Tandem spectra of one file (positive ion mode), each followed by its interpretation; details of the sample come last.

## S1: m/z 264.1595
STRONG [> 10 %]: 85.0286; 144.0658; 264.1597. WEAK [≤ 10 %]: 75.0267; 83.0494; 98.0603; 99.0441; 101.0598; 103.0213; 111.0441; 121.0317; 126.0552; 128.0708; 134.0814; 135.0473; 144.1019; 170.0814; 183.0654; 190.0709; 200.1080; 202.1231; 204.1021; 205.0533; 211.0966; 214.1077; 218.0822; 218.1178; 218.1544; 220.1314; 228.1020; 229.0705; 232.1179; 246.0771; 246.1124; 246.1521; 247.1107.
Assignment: Composition C15H22NO3+; not identified further. Observed at 1.1 min.
Peak formulas, by exact mass: 85.0286: C4H5O2+ (loss of C11H17NO); 98.0603: C5H8NO+ (loss of C10H14O2); 99.0441: C5H7O2+ (loss of C10H15NO); 101.0598: C5H9O2+ (loss of C10H13NO); 111.0441: C6H7O2+ (loss of C9H15NO); 134.0814: C5H12NO3+ (loss of C10H10); 144.0658: C6H10NO3+ (loss of C9H12); 144.1019: C7H14NO2+ (loss of C8H8O); 200.1080: C13H14NO+ (loss of C2H8O2); 202.1231: C13H16NO+ (loss of C2H6O2); 204.1021: C12H14NO2+ (loss of C3H8O); 218.1178: C13H16NO2+ (loss of C2H6O); 218.1544: C14H20NO+ (loss of CH2O2); 264.1597: C15H22NO3+ precursor

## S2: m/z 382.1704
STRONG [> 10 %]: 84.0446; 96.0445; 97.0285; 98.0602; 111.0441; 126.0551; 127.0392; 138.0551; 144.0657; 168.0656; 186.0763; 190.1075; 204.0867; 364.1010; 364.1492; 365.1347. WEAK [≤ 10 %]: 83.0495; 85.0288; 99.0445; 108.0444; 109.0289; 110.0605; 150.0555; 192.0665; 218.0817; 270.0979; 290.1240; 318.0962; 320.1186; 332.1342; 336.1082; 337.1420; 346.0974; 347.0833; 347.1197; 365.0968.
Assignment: Ion C15H28NO10+, likely [M+H]+ of C15H27NO10; structure open. Class: Organooxygen compounds. Observed at 1.1 min.
Peak formulas, by exact mass: 83.0495: C5H7O+; 84.0446: C4H6NO+; 85.0288: C4H5O2+; 96.0445: C5H6NO+; 97.0285: C5H5O2+; 98.0602: C5H8NO+; 99.0445: C5H7O2+; 108.0444: C6H6NO+; 109.0289: C6H5O2+; 110.0605: C6H8NO+; 111.0441: C6H7O2+; 126.0551: C6H8NO2+; 127.0392: C6H7O3+; 138.0551: C7H8NO2+; 144.0657: C6H10NO3+; 150.0555: C8H8NO2+; 168.0656: C8H10NO3+; 186.0763: C8H12NO4+ (loss of C7H16O6); 190.1075: C8H16NO4+ (loss of C7H12O6); 192.0665: C10H10NO3+ (loss of C5H18O7); 204.0867: C8H14NO5+ (loss of C7H14O5); 218.0817: C12H12NO3+ (loss of C3H16O7); 270.0979: C12H16NO6+ (loss of C3H12O4); 290.1240: C12H20NO7+ (loss of C3H8O3); 332.1342: C14H22NO8+ (loss of CH6O2)

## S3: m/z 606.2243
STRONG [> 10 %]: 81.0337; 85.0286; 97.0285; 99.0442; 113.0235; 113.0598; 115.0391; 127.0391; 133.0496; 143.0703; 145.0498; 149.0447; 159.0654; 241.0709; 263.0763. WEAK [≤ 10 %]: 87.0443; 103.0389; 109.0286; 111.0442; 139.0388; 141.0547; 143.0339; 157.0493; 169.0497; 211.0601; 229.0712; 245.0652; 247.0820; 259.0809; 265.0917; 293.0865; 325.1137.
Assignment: Best ion formula, uncertain: C22H40NO18+. Observed at 1.0 min.
Peak formulas, by exact mass: 81.0337: C5H5O+; 85.0286: C4H5O2+; 97.0285: C5H5O2+; 99.0442: C5H7O2+; 103.0389: C4H7O3+; 109.0286: C6H5O2+; 111.0442: C6H7O2+; 113.0235: C5H5O3+; 113.0598: C6H9O2+; 115.0391: C5H7O3+; 127.0391: C6H7O3+; 133.0496: C5H9O4+; 141.0547: C7H9O3+; 143.0703: C7H11O3+; 145.0498: C6H9O4+; 149.0447: C5H9O5+; 157.0493: C7H9O4+; 159.0654: C7H11O4+; 169.0497: C8H9O4+; 211.0601: C10H11O5+; 229.0712: C10H13O6+; 241.0709: C11H13O6+; 259.0809: C11H15O7+; 263.0763: C10H15O8+; 293.0865: C11H17O9+; 325.1137: C12H21O10+

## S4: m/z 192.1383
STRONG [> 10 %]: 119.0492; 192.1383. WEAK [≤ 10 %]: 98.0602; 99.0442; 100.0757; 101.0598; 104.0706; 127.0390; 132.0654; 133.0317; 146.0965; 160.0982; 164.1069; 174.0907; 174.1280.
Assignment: Composition C12H18NO+; not identified further. Observed at 1.0 min.
Peak formulas, by exact mass: 98.0602: C5H8NO+ (loss of C7H10); 100.0757: C5H10NO+ (loss of C7H8); 119.0492: C8H7O+ (loss of C4H11N); 146.0965: C10H12N+ (loss of C2H6O); 164.1069: C10H14NO+ (loss of C2H4); 192.1383: C12H18NO+ precursor

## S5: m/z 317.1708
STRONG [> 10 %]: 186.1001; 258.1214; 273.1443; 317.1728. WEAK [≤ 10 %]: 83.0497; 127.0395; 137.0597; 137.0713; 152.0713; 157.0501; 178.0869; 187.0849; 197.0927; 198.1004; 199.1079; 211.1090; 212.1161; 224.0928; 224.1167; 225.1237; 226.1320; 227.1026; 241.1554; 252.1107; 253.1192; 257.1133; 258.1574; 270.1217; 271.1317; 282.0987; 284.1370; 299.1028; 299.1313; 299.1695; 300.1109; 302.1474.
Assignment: Ion C14H25N2O6+, likely [M+H]+ of C14H24N2O6; structure open. Observed at 1.0 min.
Peak formulas, by exact mass: 83.0497: C5H7O+; 127.0395: C6H7O3+ (loss of C8H18N2O3); 137.0597: C8H9O2+ (loss of C6H16N2O4); 137.0713: C7H9N2O+ (loss of C7H16O5); 152.0713: C8H10NO2+ (loss of C6H15NO4); 157.0501: C7H9O4+ (loss of C7H16N2O2); 197.0927: C9H13N2O3+ (loss of C5H12O3); 198.1004: C9H14N2O3+•; 199.1079: C9H15N2O3+ (loss of C5H10O3); 224.0928: C11H14NO4+ (loss of C3H11NO2); 225.1237: C11H17N2O3+ (loss of C3H8O3); 227.1026: C10H15N2O4+ (loss of C4H10O2); 241.1554: C12H21N2O3+ (loss of C2H4O3); 252.1107: C12H16N2O4+•; 253.1192: C12H17N2O4+ (loss of C2H8O2); 257.1133: C11H17N2O5+ (loss of C3H8O); 258.1214: C11H18N2O5+•; 270.1217: C12H18N2O5+•; 273.1443: C12H21N2O5+ (loss of C2H4O); 284.1370: C13H20N2O5+•; 302.1474: C13H22N2O6+•; 317.1728: C14H25N2O6+ precursor

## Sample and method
Source given for the study: environmental samples
MS platform: Q Exactive
Study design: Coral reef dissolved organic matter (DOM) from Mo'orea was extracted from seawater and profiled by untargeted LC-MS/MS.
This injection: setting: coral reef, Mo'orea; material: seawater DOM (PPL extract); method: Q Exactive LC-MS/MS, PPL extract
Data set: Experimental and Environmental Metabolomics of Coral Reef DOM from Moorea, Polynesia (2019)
